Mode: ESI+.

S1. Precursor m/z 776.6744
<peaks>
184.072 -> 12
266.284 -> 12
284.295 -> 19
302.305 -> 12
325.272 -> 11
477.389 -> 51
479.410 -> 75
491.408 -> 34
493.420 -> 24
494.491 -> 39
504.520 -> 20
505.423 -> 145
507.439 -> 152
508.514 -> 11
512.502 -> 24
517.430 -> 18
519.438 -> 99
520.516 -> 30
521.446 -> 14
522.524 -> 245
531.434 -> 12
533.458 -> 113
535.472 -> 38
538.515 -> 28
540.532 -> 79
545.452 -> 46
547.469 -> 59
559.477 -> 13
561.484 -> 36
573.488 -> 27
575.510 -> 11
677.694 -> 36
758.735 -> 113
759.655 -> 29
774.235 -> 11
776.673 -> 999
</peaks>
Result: The ion is C48H90NO6+. Class: Glycerolipids. Estimated probability 0.97. Elutes at 573 s.
Fragment ions: 266.284: C18H36N+ | 284.295: C18H38NO+ | 302.305: C18H40NO2+ | 479.410: C30H55O4+ | 491.408: C31H55O4+ | 494.491: C32H64NO2+ | 505.423: C32H57O4+ | 507.439: C32H59O4+ | 512.502: C32H66NO3+ | 519.438: C33H59O4+ | 522.524: C34H68NO2+ | 533.458: C34H61O4+ | 535.472: C34H63O4+ | 540.532: C34H70NO3+ | 573.488: C37H65O4+ | 759.655: C48H87O6+ loss of NH3 | 776.673: C48H90NO6+ (precursor)

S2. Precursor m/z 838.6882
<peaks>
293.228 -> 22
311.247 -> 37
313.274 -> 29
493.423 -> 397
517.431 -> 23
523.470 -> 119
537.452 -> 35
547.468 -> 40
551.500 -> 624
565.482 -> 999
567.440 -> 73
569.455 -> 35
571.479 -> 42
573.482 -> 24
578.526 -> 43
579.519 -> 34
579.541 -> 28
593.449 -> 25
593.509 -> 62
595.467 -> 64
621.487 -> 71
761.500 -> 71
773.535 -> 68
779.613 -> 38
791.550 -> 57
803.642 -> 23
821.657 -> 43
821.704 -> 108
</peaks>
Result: Level 3: TG 50:7 | C53H88O6 | [M+NH4]+. Only the total of carbons and double bonds is known. Elutes at 573 s.
Fragment ions: 493.423: C31H57O4+ | 523.470: C33H63O4+ | 565.482: C35H65O5+ | 567.440: C37H59O4+ | 621.487: C41H65O4+

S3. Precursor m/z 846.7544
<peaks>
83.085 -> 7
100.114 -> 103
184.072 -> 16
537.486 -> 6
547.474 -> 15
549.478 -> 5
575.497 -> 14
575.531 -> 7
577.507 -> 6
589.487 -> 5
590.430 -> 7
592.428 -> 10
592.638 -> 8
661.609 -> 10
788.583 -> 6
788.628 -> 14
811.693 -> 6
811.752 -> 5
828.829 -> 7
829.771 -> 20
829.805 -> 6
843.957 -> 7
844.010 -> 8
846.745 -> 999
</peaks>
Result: Not annotated. Elutes at 579 s.

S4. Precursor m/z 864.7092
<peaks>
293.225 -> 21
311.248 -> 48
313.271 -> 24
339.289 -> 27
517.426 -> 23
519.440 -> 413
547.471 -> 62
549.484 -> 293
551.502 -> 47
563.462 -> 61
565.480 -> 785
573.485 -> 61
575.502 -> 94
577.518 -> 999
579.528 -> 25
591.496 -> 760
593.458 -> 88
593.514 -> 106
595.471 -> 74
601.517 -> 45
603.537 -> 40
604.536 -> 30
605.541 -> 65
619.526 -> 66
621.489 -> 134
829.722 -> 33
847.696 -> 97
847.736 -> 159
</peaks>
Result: Level 3: TG 52:8 | C55H90O6 | [M+NH4]+. Elutes at 579 s.
Fragment ions: 519.440: C33H59O4+ | 547.471: C35H63O4+ | 551.502: C35H67O4+ | 565.480: C35H65O5+ | 573.485: C37H65O4+ | 575.502: C37H67O4+ | 577.518: C37H69O4+ | 591.496: C37H67O5+ | 593.458: C39H61O4+ | 593.514: C37H69O5+ | 595.471: C39H63O4+ | 601.517: C39H69O4+ | 621.489: C41H65O4+

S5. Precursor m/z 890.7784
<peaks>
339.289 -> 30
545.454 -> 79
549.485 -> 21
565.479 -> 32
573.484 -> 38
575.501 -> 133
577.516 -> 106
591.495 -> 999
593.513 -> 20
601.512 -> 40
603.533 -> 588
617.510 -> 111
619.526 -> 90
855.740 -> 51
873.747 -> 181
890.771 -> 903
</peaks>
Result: [M+NH4]+ of C55H100O7. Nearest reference: TG 52:3;O; the fit is partial. Elutes at 579 s.
Fragment ions: 575.501: C37H67O4+ | 577.516: C37H69O4+ | 591.495: C37H67O5+ | 593.513: C37H69O5+ | 603.533: C39H71O4+ | 890.771: C55H104NO7+ (precursor)

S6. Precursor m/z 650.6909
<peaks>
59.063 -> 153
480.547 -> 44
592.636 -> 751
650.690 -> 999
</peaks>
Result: Unknown. Elutes at 580 s.

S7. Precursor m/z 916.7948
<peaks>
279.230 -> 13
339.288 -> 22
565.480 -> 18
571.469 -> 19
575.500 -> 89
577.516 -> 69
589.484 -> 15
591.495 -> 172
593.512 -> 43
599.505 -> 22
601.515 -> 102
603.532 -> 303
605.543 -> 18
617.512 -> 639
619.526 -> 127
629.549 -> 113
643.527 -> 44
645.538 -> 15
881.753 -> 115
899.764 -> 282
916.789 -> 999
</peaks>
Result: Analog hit: TG 53:3 | [M+NH4]+ | delta +27.9949 | +CO. 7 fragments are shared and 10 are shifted. That gives C57H102O7 ([M+NH4]+). Treat the relationship as a lead only. Elutes at 582 s.
Fragment ions: 339.288: C21H39O3+ | 629.549: C41H73O4+ | 916.789: C57H106NO7+ (precursor)

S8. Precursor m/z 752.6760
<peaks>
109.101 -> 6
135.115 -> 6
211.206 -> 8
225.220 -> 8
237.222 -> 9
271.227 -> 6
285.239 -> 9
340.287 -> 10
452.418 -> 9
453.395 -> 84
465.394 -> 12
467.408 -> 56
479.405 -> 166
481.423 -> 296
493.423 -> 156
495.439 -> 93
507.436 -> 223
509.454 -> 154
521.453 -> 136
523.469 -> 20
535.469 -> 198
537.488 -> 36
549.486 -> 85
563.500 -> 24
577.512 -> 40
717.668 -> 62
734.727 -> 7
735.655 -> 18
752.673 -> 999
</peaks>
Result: The ion is C46H90NO6+. Class: Glycerolipids. Estimated probability 1.00. Elutes at 583 s.
Fragment ions: 453.395: C28H53O4+ | 465.394: C29H53O4+ | 467.408: C29H55O4+ | 481.423: C30H57O4+ | 493.423: C31H57O4+ | 495.439: C31H59O4+ | 509.454: C32H61O4+ | 523.469: C33H63O4+ | 535.469: C34H63O4+ | 537.488: C34H65O4+ | 549.486: C35H65O4+ | 717.668: C46H87NO4+• | 735.655: C46H87O6+ loss of NH3 | 752.673: C46H90NO6+ (precursor)

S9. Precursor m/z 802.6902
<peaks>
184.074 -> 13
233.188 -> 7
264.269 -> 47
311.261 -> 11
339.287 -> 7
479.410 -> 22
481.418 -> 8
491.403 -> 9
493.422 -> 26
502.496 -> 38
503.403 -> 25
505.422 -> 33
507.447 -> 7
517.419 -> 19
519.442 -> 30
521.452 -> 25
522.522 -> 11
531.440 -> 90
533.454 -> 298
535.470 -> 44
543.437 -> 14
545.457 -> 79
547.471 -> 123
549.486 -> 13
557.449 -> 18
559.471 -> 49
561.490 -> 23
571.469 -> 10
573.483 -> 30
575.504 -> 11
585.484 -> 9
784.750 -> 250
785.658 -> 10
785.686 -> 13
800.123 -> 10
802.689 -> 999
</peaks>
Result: triacylglycerol; TG 47:4; C50H88O6; [M+NH4]+. Sum composition; the individual chains are not resolved. Elutes at 584 s.
Fragment ions: 264.269: C18H34N+ | 479.410: C30H55O4+ | 502.496: C34H64NO+ | 519.442: C33H59O4+ | 531.440: C34H59O4+ | 533.454: C34H61O4+ | 535.470: C34H63O4+ | 545.457: C35H61O4+ | 547.471: C35H63O4+ | 549.486: C35H65O4+ | 559.471: C36H63O4+ | 561.490: C36H65O4+ | 802.689: C50H92NO6+ (precursor)

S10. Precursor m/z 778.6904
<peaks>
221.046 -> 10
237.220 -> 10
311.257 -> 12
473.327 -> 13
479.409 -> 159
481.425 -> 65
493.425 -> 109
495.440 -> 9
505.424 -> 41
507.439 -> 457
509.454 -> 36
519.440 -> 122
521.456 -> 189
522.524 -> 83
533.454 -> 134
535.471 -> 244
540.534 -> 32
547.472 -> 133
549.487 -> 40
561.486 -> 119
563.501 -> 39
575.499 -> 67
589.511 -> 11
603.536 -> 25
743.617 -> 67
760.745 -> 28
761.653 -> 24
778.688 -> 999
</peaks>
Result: Level 3: TG 45:2 | C48H88O6 | [M+NH4]+. Elutes at 586 s.
Fragment ions: 479.409: C30H55O4+ | 481.425: C30H57O4+ | 493.425: C31H57O4+ | 505.424: C32H57O4+ | 507.439: C32H59O4+ | 509.454: C32H61O4+ | 519.440: C33H59O4+ | 521.456: C33H61O4+ | 522.524: C34H68NO2+ | 533.454: C34H61O4+ | 535.471: C34H63O4+ | 540.534: C34H70NO3+ | 547.472: C35H63O4+ | 549.487: C35H65O4+ | 561.486: C36H65O4+ | 563.501: C36H67O4+ | 603.536: C39H71O4+ | 778.688: C48H92NO6+ (precursor)

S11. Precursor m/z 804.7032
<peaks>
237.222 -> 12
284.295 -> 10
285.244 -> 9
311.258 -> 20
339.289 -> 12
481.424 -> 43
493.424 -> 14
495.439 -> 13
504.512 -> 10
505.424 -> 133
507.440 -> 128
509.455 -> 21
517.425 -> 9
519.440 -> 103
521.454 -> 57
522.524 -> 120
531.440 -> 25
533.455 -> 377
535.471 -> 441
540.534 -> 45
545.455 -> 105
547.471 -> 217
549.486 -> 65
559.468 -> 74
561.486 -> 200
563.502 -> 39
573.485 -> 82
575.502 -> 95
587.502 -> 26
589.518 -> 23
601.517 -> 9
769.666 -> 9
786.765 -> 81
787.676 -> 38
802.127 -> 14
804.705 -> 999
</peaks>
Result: The ion is C50H94NO6+. Class: Glycerolipids. Estimated probability 0.98. Elutes at 592 s.
Fragment ions: 311.258: C19H35O3+ | 481.424: C30H57O4+ | 505.424: C32H57O4+ | 507.440: C32H59O4+ | 509.455: C32H61O4+ | 519.440: C33H59O4+ | 521.454: C33H61O4+ | 522.524: C34H68NO2+ | 531.440: C34H59O4+ | 533.455: C34H61O4+ | 535.471: C34H63O4+ | 540.534: C34H70NO3+ | 545.455: C35H61O4+ | 547.471: C35H63O4+ | 549.486: C35H65O4+ | 561.486: C36H65O4+ | 563.502: C36H67O4+ | 573.485: C37H65O4+ | 575.502: C37H67O4+ | 587.502: C38H67O4+ | 589.518: C38H69O4+ | 804.705: C50H94NO6+ (precursor)

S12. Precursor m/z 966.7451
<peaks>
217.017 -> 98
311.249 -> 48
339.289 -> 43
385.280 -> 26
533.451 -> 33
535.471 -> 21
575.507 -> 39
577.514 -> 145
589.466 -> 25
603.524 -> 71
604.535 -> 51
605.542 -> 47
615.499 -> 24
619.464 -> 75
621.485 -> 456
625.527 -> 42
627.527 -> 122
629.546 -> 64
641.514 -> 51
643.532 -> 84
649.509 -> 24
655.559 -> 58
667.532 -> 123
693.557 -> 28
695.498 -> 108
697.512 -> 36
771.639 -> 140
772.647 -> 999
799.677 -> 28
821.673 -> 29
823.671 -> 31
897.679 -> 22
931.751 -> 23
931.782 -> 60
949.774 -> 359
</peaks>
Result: The ion is C63H100NO6+. Class: Glycerolipids. Estimated probability 0.94. Elutes at 592 s.
Fragment ions: 339.289: C21H39O3+ | 621.485: C41H65O4+ | 641.514: C41H69O5+ | 643.532: C41H71O5+ | 667.532: C43H71O5+ | 771.639: C48H85NO6+• | 772.647: C48H86NO6+

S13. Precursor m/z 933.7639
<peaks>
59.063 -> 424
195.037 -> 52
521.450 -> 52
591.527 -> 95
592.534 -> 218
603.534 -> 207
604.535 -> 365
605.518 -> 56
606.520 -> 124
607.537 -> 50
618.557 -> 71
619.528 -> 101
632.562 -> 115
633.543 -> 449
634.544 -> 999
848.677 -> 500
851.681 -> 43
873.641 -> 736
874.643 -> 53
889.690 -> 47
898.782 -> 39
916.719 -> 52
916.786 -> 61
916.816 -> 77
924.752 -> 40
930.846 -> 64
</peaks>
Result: The ion is C59H101N2O6+. This ion alone may not settle the call. Estimated probability 0.95. Elutes at 595 s.
Fragment ions: 592.534: C40H68N2O+• | 606.520: C38H70O5+• | 607.537: C37H71N2O4+ | 619.528: C39H71O5+ | 632.562: C40H74NO4+ | 633.543: C40H73O5+ | 848.677: C54H90NO6+ loss of C5H11N

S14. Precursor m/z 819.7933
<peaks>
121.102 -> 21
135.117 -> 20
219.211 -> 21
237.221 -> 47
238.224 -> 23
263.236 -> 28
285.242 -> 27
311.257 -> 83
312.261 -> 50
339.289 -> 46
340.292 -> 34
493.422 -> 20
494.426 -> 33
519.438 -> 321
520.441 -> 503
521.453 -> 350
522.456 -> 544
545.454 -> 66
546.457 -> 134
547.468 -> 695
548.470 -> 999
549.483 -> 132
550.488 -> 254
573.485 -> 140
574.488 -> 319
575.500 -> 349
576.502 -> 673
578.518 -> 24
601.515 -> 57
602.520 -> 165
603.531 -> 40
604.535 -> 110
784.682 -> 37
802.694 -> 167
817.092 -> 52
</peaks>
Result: Unknown. Elutes at 598 s.

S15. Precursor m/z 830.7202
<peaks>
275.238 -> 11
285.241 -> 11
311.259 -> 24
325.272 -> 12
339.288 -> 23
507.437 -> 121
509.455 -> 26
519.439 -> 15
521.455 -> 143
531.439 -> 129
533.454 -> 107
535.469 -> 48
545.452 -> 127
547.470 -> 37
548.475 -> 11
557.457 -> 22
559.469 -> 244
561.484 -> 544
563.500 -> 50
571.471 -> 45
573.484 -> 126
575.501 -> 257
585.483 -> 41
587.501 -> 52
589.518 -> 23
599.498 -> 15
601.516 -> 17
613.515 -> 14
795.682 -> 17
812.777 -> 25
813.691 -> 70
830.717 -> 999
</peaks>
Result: triacylglycerol; TG 49:4; C52H92O6; [M+NH4]+. Sum composition; the individual chains are not resolved. Elutes at 598 s.
Fragment ions: 311.259: C19H35O3+ | 339.288: C21H39O3+ | 509.455: C32H61O4+ | 521.455: C33H61O4+ | 531.439: C34H59O4+ | 533.454: C34H61O4+ | 535.469: C34H63O4+ | 547.470: C35H63O4+ | 557.457: C36H61O4+ | 559.469: C36H63O4+ | 571.471: C37H63O4+ | 575.501: C37H67O4+ | 587.501: C38H67O4+ | 589.518: C38H69O4+ | 830.717: C52H96NO6+ (precursor)

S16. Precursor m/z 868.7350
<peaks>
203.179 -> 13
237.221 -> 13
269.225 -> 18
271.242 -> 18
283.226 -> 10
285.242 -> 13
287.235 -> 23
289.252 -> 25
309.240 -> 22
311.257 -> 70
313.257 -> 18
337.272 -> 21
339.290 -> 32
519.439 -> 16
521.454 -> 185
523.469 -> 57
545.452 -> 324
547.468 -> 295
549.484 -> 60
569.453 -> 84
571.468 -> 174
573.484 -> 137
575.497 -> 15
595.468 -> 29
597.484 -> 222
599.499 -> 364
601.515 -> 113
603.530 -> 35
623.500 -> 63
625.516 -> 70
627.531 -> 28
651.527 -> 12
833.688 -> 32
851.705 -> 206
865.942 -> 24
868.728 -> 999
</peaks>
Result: Formula only (level 4): ion C55H98NO6+; adduct uncertain. Elutes at 599 s.
Fragment ions: 271.242: C20H31+ | 287.235: C20H31O+ | 289.252: C20H33O+ | 311.257: C19H35O3+ | 337.272: C21H37O3+ | 339.290: C21H39O3+ | 519.439: C33H59O4+ | 521.454: C33H61O4+ | 569.453: C37H61O4+ | 623.500: C41H67O4+ | 625.516: C41H69O4+ | 627.531: C41H71O4+

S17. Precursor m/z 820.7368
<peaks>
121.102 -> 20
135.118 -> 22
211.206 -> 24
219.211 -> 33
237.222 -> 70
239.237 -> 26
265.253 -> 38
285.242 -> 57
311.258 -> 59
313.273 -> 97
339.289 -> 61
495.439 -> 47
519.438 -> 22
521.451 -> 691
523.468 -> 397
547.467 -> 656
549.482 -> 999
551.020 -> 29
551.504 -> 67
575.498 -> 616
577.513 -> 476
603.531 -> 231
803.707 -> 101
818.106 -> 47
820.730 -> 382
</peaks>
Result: Level 3: TG 48:2 | C51H94O6 | [M+NH4]+. Only the total of carbons and double bonds is known. Elutes at 612 s.
Fragment ions: 237.222: C16H29O+ | 285.242: C17H33O3+ | 311.258: C19H35O3+ | 313.273: C19H37O3+ | 339.289: C21H39O3+ | 495.439: C31H59O4+ | 551.504: C35H67O4+

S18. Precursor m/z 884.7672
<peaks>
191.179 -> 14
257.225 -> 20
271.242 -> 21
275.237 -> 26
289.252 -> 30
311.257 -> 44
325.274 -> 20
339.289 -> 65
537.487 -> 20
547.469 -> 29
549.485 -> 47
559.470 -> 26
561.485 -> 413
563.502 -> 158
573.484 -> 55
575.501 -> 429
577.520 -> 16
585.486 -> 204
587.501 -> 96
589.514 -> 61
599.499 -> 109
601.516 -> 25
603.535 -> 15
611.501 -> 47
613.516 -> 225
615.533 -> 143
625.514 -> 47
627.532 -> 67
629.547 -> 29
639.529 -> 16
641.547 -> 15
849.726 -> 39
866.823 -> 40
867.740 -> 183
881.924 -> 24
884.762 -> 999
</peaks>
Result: Level 3: TG 53:5 | C56H98O6 | [M+NH4]+. Elutes at 616 s.
Fragment ions: 257.225: C19H29+ | 271.242: C20H31+ | 275.237: C19H31O+ | 289.252: C20H33O+ | 311.257: C19H35O3+ | 325.274: C20H37O3+ | 339.289: C21H39O3+ | 537.487: C34H65O4+ | 547.469: C35H63O4+ | 549.485: C35H65O4+ | 559.470: C36H63O4+ | 561.485: C36H65O4+ | 563.502: C36H67O4+ | 575.501: C37H67O4+ | 585.486: C38H65O4+ | 587.501: C38H67O4+ | 601.516: C39H69O4+ | 611.501: C40H67O4+ | 613.516: C40H69O4+ | 615.533: C40H71O4+ | 627.532: C41H71O4+ | 629.547: C41H73O4+ | 867.740: C56H99O6+ loss of NH3 | 884.762: C56H102NO6+ (precursor)

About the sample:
Species: Homo sapiens
Sample metadata: method: positive mode QTOF; strain: Huh-7; material: cultured liver cells
Project: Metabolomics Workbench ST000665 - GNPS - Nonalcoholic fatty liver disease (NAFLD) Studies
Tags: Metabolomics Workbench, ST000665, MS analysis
